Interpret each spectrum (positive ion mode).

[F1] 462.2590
mass:104.1070 rel_int:999 annotation:C5H14NO+;
mass:403.1852 rel_int:542 annotation:C17H33NaO7P+;
mass:86.0966 rel_int:188 annotation:C5H12N+;
mass:146.9819 rel_int:167 annotation:C2H5NaO4P+;
mass:462.2619 rel_int:147 annotation:precursor;
mass:257.2114 rel_int:125 annotation:C15H29O3+
Lipid LPC 12:0 (C20H42NO7P, [M+Na]+); chains and positions are not fixed. (p = 0.93). Retention 4.5 min.

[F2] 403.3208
mass:385.3105 rel_int:999 annotation:C26H41O2+;
mass:145.1010 rel_int:334 annotation:C11H13+;
mass:253.1963 rel_int:217;
mass:213.1637 rel_int:212 annotation:C16H21+;
mass:95.0854 rel_int:204 annotation:C7H11+;
mass:159.1167 rel_int:201 annotation:C12H15+;
mass:367.2996 rel_int:179 annotation:C26H39O+;
mass:129.0913 rel_int:171 annotation:C7H13O2+;
mass:147.1171 rel_int:169 annotation:C11H15+;
mass:349.2895 rel_int:162 annotation:C26H37+
The ion is C26H43O3+. Likely class: Steroids and steroid derivatives. (p = 1.00). Retention 3.5 min.

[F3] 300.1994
mass:163.1480 rel_int:999 annotation:C12H19+;
mass:93.0699 rel_int:676 annotation:C7H9+;
mass:79.0544 rel_int:427 annotation:C6H7+;
mass:121.1011 rel_int:419 annotation:C9H13+;
mass:81.0701 rel_int:411 annotation:C6H9+;
mass:107.0856 rel_int:399 annotation:C8H11+;
mass:283.1729 rel_int:348 annotation:C16H27O2S+;
mass:95.0855 rel_int:259 annotation:C7H11+;
mass:139.0755 rel_int:153 annotation:C8H11O2+;
mass:187.1484 rel_int:150 annotation:C14H19+
The ion is C16H30NO2S+. (p = 0.93). Retention 4.3 min.

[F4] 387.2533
mass:369.2426 rel_int:999 annotation:C24H33O3+;
mass:351.2321 rel_int:630 annotation:C24H31O2+;
mass:387.2531 rel_int:560 annotation:precursor;
mass:245.1536 rel_int:297 annotation:C16H21O2+;
mass:261.1843 rel_int:264 annotation:C17H25O2+;
mass:333.2203 rel_int:229 annotation:C24H29O+;
mass:125.0961 rel_int:214;
mass:157.1012 rel_int:213 annotation:C12H13+;
mass:101.0597 rel_int:210 annotation:C5H9O2+;
mass:227.1432 rel_int:206 annotation:C16H19O+
Level 3: related to the [M+H-2H2O]+ ion of cholic acid, CC(CCC(=O)O)C1CCC2C3C(O)CC4CC(O)CCC4(C)C3CC(O)C12C, with +O -H2 (+13.9793 Da). Ion formula C24H35O4+. The scaffold is a hypothesis. Retention 4.3 min.

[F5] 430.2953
mass:412.2849 rel_int:999 annotation:C26H38NO3+;
mass:337.2526 rel_int:870 annotation:C24H33O+;
mass:76.0396 rel_int:585 annotation:C2H6NO2+;
mass:430.2956 rel_int:523 annotation:precursor;
mass:319.2418 rel_int:504 annotation:C24H31+;
mass:159.1171 rel_int:413 annotation:C12H15+;
mass:227.1433 rel_int:338 annotation:C16H19O+;
mass:199.1477 rel_int:321 annotation:C15H19+;
mass:209.1325 rel_int:315 annotation:C16H17+;
mass:158.0809 rel_int:313 annotation:C7H12NO3+
The ion is C26H40NO4+. (p = 1.00). Retention 3.6 min.

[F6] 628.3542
mass:259.2630 rel_int:999 annotation:C16H35O2+;
mass:97.1013 rel_int:740 annotation:C7H13+;
mass:83.0857 rel_int:557 annotation:C6H11+;
mass:111.1169 rel_int:396 annotation:C8H15+;
mass:141.0182 rel_int:376 annotation:C6H5O4+;
mass:241.2527 rel_int:275 annotation:C16H33O+;
mass:71.0859 rel_int:198 annotation:C5H11+;
mass:85.1014 rel_int:170 annotation:C6H13+;
mass:125.1329 rel_int:103 annotation:C9H17+;
mass:95.0123 rel_int:93 annotation:C5H3O2+
C28H54NO14+; most likely C28H50O14 as [M+NH4]+. No structure assigned. (p = 0.96). Retention 3.9 min.

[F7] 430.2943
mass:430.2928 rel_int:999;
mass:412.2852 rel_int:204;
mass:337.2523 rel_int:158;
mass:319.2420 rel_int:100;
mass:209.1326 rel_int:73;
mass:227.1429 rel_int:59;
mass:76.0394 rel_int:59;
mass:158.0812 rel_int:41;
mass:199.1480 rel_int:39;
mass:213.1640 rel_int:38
Not annotated. Retention 3.7 min.

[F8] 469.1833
mass:469.1836 rel_int:999 annotation:precursor;
mass:133.0647 rel_int:476 annotation:C9H9O+;
mass:319.1147 rel_int:141 annotation:C15H20NaO6+;
mass:282.1780 rel_int:54;
mass:70.0011 rel_int:43
The ion is C24H30NaO8+. (p = 0.97). Retention 4.2 min.
Ranked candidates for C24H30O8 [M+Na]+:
CC=Cc1cc(OC)c(OC(C)C(OC(C)=O)c2cc(OC)c(O)c(OC)c2)c(OC)c1 0.11
none of these 0.89

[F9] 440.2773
mass:184.0734 rel_int:999 annotation:C5H15NO4P+;
mass:104.1070 rel_int:874 annotation:C5H14NO+;
mass:86.0966 rel_int:311 annotation:C5H12N+;
mass:440.2770 rel_int:194 annotation:precursor;
mass:124.9999 rel_int:130 annotation:C2H6O4P+;
mass:422.2664 rel_int:85 annotation:C20H41NO6P+;
mass:257.2114 rel_int:33
LPC 12:0, C20H42NO7P, [M+H]+; lysophosphatidylcholine by its class-specific fragments. Retention 4.5 min.

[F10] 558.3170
mass:104.1070 rel_int:999 annotation:C5H14NO+;
mass:499.2446 rel_int:517 annotation:C23H41NaO8P+;
mass:146.9817 rel_int:189 annotation:C2H5NaO4P+;
mass:86.0964 rel_int:139 annotation:C5H12N+;
mass:375.2512 rel_int:99 annotation:C21H36NaO4+;
mass:558.3223 rel_int:99 annotation:precursor;
mass:118.9167 rel_int:52;
mass:260.0952 rel_int:48;
mass:142.0036 rel_int:48;
mass:127.0383 rel_int:44 annotation:C6H7O3+
C26H50NNaO8P+; most likely C26H50NO8P as [M+Na]+. No structure assigned. (p = 0.98). Retention 4.1 min.

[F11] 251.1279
mass:209.1172 rel_int:999 annotation:C12H17O3+;
mass:153.0547 rel_int:156 annotation:C8H9O3+;
mass:139.0389 rel_int:101 annotation:C7H7O3+;
mass:135.0440 rel_int:64 annotation:C8H7O2+
C14H19O4+; most likely C14H18O4 as [M+H]+. No structure assigned. (p = 0.78). Retention 3.6 min.

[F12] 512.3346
mass:184.0734 rel_int:999 annotation:C5H15NO4P+;
mass:86.0965 rel_int:176 annotation:C5H12N+;
mass:124.9998 rel_int:102 annotation:C2H6O4P+;
mass:512.3333 rel_int:39 annotation:precursor
The ion is C24H51NO8P+. (p = 0.98). Retention 3.9 min.

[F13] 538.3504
mass:184.0733 rel_int:999 annotation:C5H15NO4P+;
mass:104.1070 rel_int:844 annotation:C5H14NO+;
mass:86.0964 rel_int:331 annotation:C5H12N+;
mass:538.3519 rel_int:270 annotation:precursor;
mass:124.9999 rel_int:172 annotation:C2H6O4P+;
mass:520.3405 rel_int:106 annotation:C26H51NO7P+
Lipid LPC 18:1;O (C26H52NO8P, [M+H]+); chains and positions are not fixed. (p = 0.91). Retention 4.4 min.

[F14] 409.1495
mass:209.1173 rel_int:999 annotation:C12H17O3+;
mass:367.1387 rel_int:260 annotation:C18H23O8+;
mass:153.0549 rel_int:108 annotation:C8H9O3+;
mass:139.0391 rel_int:95 annotation:C7H7O3+;
mass:135.0437 rel_int:81 annotation:C8H7O2+;
mass:409.1492 rel_int:80 annotation:precursor;
mass:141.0182 rel_int:57 annotation:C6H5O4+;
mass:251.1284 rel_int:52 annotation:C14H19O4+;
mass:113.0229 rel_int:41 annotation:C5H5O3+;
mass:91.9188 rel_int:36
C20H25O9+ fits the precursor and fragments; [M+H]+ of C20H24O9. Structure not assigned. Retention 3.7 min.

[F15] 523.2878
mass:347.2558 rel_int:999 annotation:C20H36NaO3+;
mass:523.2875 rel_int:215 annotation:precursor;
mass:329.2442 rel_int:142 annotation:C20H34NaO2+;
mass:217.0303 rel_int:73;
mass:81.0701 rel_int:56 annotation:C6H9+;
mass:188.8259 rel_int:54
C26H44NaO9+; most likely C26H44O9 as [M+Na]+. No structure assigned. (p = 0.98). Retention 3.9 min.

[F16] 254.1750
mass:219.1379 rel_int:999 annotation:C14H19O2+;
mass:159.1168 rel_int:874 annotation:C12H15+;
mass:177.0911 rel_int:502 annotation:C11H13O2+;
mass:121.0646 rel_int:185 annotation:C8H9O+;
mass:117.0702 rel_int:139 annotation:C9H9+;
mass:191.1060 rel_int:61 annotation:C12H15O2+;
mass:86.0731 rel_int:38
C14H24NO3+; most likely C14H20O3 as [M+NH4]+. No structure assigned. (p = 0.99). Retention 3.8 min.

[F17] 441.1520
mass:119.0492 rel_int:999 annotation:C8H7O+;
mass:441.1519 rel_int:814 annotation:precursor;
mass:305.0994 rel_int:399 annotation:C14H18NaO6+;
mass:129.0544 rel_int:36;
mass:283.1172 rel_int:35;
mass:91.0541 rel_int:34
C22H26NaO8+; most likely C22H26O8 as [M+Na]+. No structure assigned. (p = 0.97). Retention 4.1 min.

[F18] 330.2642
mass:85.0286 rel_int:999 annotation:C4H5O2+;
mass:330.2641 rel_int:360 annotation:precursor;
mass:271.1905 rel_int:112 annotation:C15H27O4+;
mass:85.1014 rel_int:35;
mass:71.0858 rel_int:33
Level 3: CAR 11:0 | C18H35NO4 | [M+H]+. Retention 4.3 min.

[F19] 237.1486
mass:237.1486 rel_int:999 annotation:precursor;
mass:195.1379 rel_int:782 annotation:C12H19O2+;
mass:135.0804 rel_int:263 annotation:C9H11O+;
mass:191.1428 rel_int:82 annotation:C13H19O+;
mass:193.1582 rel_int:68 annotation:C13H21O+;
mass:81.0700 rel_int:52 annotation:C6H9+;
mass:95.0856 rel_int:52 annotation:C7H11+;
mass:93.0700 rel_int:51 annotation:C7H9+;
mass:123.0807 rel_int:46 annotation:C8H11O+;
mass:213.9222 rel_int:39
The ion is C14H21O3+. (p = 1.00). Retention 4.5 min.

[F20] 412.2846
mass:412.2849 rel_int:999 annotation:precursor;
mass:337.2526 rel_int:945 annotation:C24H33O+;
mass:319.2421 rel_int:562 annotation:C24H31+;
mass:209.1325 rel_int:505 annotation:C16H17+;
mass:76.0396 rel_int:438 annotation:C2H6NO2+;
mass:227.1432 rel_int:313 annotation:C16H19O+;
mass:158.0814 rel_int:239 annotation:C7H12NO3+;
mass:105.0699 rel_int:223 annotation:C8H9+;
mass:213.1639 rel_int:218 annotation:C16H21+;
mass:159.1167 rel_int:217 annotation:C12H15+
The ion is C26H38NO3+. Likely class: Steroids and steroid derivatives. Possibly formed in the source. (p = 0.99). Retention 3.7 min.

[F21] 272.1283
mass:201.0546 rel_int:999 annotation:C12H9O3+;
mass:272.1283 rel_int:625 annotation:precursor;
mass:135.0440 rel_int:425 annotation:C8H7O2+;
mass:143.0490 rel_int:194 annotation:C10H7O+;
mass:115.0543 rel_int:149 annotation:C9H7+;
mass:171.0436 rel_int:121 annotation:C11H7O2+;
mass:98.0601 rel_int:94 annotation:C5H8NO+;
mass:173.0595 rel_int:80 annotation:C11H9O2+;
mass:192.9107 rel_int:53;
mass:84.9597 rel_int:52
The ion is C16H18NO3+. (p = 1.00). Retention 4.3 min.

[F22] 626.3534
mass:414.3002 rel_int:999 annotation:C26H40NO3+;
mass:339.2679 rel_int:177 annotation:C24H35O+;
mass:76.0395 rel_int:133 annotation:C2H6NO2+;
mass:432.3110 rel_int:108 annotation:C26H42NO4+;
mass:321.2573 rel_int:101 annotation:C24H33+;
mass:215.1799 rel_int:85 annotation:C16H23+;
mass:135.1165 rel_int:75 annotation:C10H15+;
mass:161.1325 rel_int:64 annotation:C12H17+;
mass:211.1479 rel_int:64 annotation:C16H19+;
mass:147.1169 rel_int:56 annotation:C11H15+
C32H52NO11+; most likely C32H51NO11 as [M+H]+. No structure assigned. Likely class: Steroids and steroid derivatives. (p = 0.96). Retention 3.7 min.
Ranked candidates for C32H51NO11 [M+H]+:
Glycochenodeoxycholic acid 3-glucuronide, CC(CCC(=O)NCC(=O)O)C1CCC2C3C(O)CC4CC(OC5OC(C(=O)O)C(O)C(O)C5O)CCC4(C)C3CCC12C 0.17
CC(CCC(=O)NCC(=O)O)C1CCC2C3CCC4CC(OC5OC(C(=O)O)C(O)C(O)C5O)CCC4(C)C3CC(O)C12C (in silico) 0.12
none of these 0.71

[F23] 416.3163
mass:76.0396 rel_int:999 annotation:C2H6NO2+;
mass:323.2733 rel_int:534 annotation:C24H35+;
mass:416.3129 rel_int:488 annotation:precursor;
mass:341.2845 rel_int:287 annotation:C24H37O+;
mass:85.0649 rel_int:285 annotation:C5H9O+;
mass:135.1167 rel_int:246 annotation:C10H15+;
mass:81.0700 rel_int:241 annotation:C6H9+;
mass:161.1322 rel_int:194 annotation:C12H17+;
mass:107.0856 rel_int:178 annotation:C8H11+;
mass:95.0854 rel_int:175 annotation:C7H11+
Putatively Glycolithocholic acid (C26H43NO4, [M+H-H2O]+): CC(CCC(=O)NCC(=O)O)C1CCC2C3CCC4CC(O)CCC4(C)C3CCC12C. Retention 4.2 min.

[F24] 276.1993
mass:259.1728 rel_int:999 annotation:C14H27O2S+;
mass:163.1481 rel_int:660 annotation:C12H19+;
mass:181.1586 rel_int:386 annotation:C12H21O+;
mass:83.0857 rel_int:292 annotation:C6H11+;
mass:107.0857 rel_int:200 annotation:C8H11+;
mass:97.1012 rel_int:200 annotation:C7H13+;
mass:81.0701 rel_int:191 annotation:C6H9+;
mass:97.0647 rel_int:157 annotation:C6H9O+;
mass:253.1369 rel_int:148;
mass:199.1693 rel_int:147 annotation:C12H23O2+
Level 4: C14H29NO2S | [M+H]+. Retention 4.2 min.

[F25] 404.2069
mass:105.0700 rel_int:999 annotation:C8H9+;
mass:121.0648 rel_int:410 annotation:C8H9O+;
mass:93.0700 rel_int:127 annotation:C7H9+;
mass:129.0545 rel_int:56 annotation:C6H9O3+;
mass:147.0653 rel_int:47 annotation:C6H11O4+;
mass:111.0441 rel_int:36;
mass:83.0493 rel_int:35;
mass:85.0287 rel_int:31
C22H30NO6+; most likely C22H26O6 as [M+NH4]+. No structure assigned. (p = 0.97). Retention 4.6 min.
Ranked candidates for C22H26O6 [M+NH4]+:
Cc1ccc(C2OC3COC(c4ccc(C)cc4)OC3C(C(O)CO)O2)cc1 0.29
Cc1ccc(C2OCC(C(O)C(O)C3COC(c4ccc(C)cc4)O3)O2)cc1 0.09
Cc1ccccc1C1OC2COC(c3ccccc3C)OC2C(C(O)CO)O1 0.04
Cc1ccc(C2OCC(C3OC(c4ccc(C)cc4)OC3C(O)CO)O2)cc1 0.03
none of these 0.55

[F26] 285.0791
mass:285.0790 rel_int:999 annotation:precursor;
mass:154.0418 rel_int:169 annotation:C8H9ClN+;
mass:222.1152 rel_int:107 annotation:C15H14N2+•;
mass:257.0837 rel_int:103 annotation:C15H14ClN2+;
mass:193.0887 rel_int:96 annotation:C14H11N+•;
mass:228.0579 rel_int:62 annotation:C14H11ClN+;
mass:91.0542 rel_int:31 annotation:C7H7+;
mass:182.0368 rel_int:28 annotation:C9H9ClNO+;
mass:105.0339 rel_int:28 annotation:C7H5O+;
mass:172.0634 rel_int:22 annotation:C10H8N2O+•
C16H14ClN2O+; most likely C16H13ClN2O as [M+H]+. No structure assigned. (p = 0.99). Retention 4.2 min.

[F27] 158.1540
mass:158.1539 rel_int:999 annotation:precursor;
mass:102.0913 rel_int:512 annotation:C5H12NO+;
mass:125.0025 rel_int:200;
mass:97.0075 rel_int:115;
mass:106.9920 rel_int:65;
mass:146.9613 rel_int:35;
mass:128.9505 rel_int:29;
mass:78.9971 rel_int:21;
mass:153.9558 rel_int:21;
mass:117.9594 rel_int:19
The ion is C9H20NO+. (p = 1.00). Retention 3.7 min.

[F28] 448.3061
mass:309.2575 rel_int:999 annotation:C23H33+;
mass:145.1011 rel_int:625 annotation:C11H13+;
mass:355.2628 rel_int:578 annotation:C24H35O2+;
mass:448.3062 rel_int:386 annotation:precursor;
mass:430.2953 rel_int:260 annotation:C26H40NO4+;
mass:337.2521 rel_int:245 annotation:C24H33O+;
mass:149.1326 rel_int:192 annotation:C11H17+;
mass:373.2729 rel_int:179 annotation:C24H37O3+;
mass:147.1163 rel_int:156 annotation:C11H15+;
mass:199.1481 rel_int:147 annotation:C15H19+
The ion is C26H42NO5+. (p = 0.98). Retention 4.2 min.

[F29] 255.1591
mass:195.1380 rel_int:999 annotation:C12H19O2+;
mass:109.1013 rel_int:283 annotation:C8H13+;
mass:139.0754 rel_int:177 annotation:C8H11O2+;
mass:149.1325 rel_int:175 annotation:C11H17+;
mass:151.1482 rel_int:149 annotation:C11H19+;
mass:167.1429 rel_int:125 annotation:C11H19O+;
mass:137.0962 rel_int:97 annotation:C9H13O+;
mass:111.0807 rel_int:92 annotation:C7H11O+;
mass:125.0966 rel_int:91 annotation:C8H13O+;
mass:255.1584 rel_int:86 annotation:precursor
The ion is C14H23O4+. (p = 0.99). Retention 4.1 min.

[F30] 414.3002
mass:414.3008 rel_int:999 annotation:precursor;
mass:76.0396 rel_int:679 annotation:C2H6NO2+;
mass:339.2683 rel_int:517 annotation:C24H35O+;
mass:201.1637 rel_int:466 annotation:C15H21+;
mass:81.0700 rel_int:369 annotation:C6H9+;
mass:321.2574 rel_int:366 annotation:C24H33+;
mass:215.1798 rel_int:344 annotation:C16H23+;
mass:95.0856 rel_int:330 annotation:C7H11+;
mass:133.1012 rel_int:328 annotation:C10H13+;
mass:161.1326 rel_int:312 annotation:C12H17+
The ion is C26H40NO3+. (p = 1.00). Retention 4.5 min.

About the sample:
Organisms in the study include: Homo sapiens, Solanum lycopersicum
Mass spectrometer: Q Exactive
Extract: 70/30 methanol/water, SPE
Material: human serum (NIST SRM 1950)
Method: C18 chromatography, positive mode, Q Exactive
Group: mixture percent fecal 1_fecal 2_tomato_serum: 0_0_0_100
Data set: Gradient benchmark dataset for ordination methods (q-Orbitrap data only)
Keywords: non-targeted LC-MS/MS, metabolomics, Benchmarking dataset, Gradient benchmarking dataset
